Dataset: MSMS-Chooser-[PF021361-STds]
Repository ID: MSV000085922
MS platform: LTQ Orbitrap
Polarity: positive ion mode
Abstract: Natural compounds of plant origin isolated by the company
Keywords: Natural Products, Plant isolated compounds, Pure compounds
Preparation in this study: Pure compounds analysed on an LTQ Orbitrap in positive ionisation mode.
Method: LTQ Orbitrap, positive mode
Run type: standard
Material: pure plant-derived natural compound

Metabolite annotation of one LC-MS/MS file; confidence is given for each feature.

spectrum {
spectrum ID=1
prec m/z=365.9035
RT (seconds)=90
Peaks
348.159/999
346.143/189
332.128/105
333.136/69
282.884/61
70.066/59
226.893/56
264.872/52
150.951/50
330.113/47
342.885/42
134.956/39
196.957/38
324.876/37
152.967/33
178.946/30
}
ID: Not annotated.

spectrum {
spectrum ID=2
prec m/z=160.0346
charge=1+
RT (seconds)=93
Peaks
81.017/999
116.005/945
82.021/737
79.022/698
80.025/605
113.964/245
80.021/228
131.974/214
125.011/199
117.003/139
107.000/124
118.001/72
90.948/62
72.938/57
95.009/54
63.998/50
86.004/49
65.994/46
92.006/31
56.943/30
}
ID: No confident match or formula.

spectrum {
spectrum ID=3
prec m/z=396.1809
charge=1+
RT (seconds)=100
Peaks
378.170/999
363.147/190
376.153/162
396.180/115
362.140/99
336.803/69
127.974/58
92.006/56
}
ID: Main product ions: 378.170 C23H24NO4+, 362.140 C22H20NO4+. Formula only (level 4): C23H25NO5, [M+H]+.
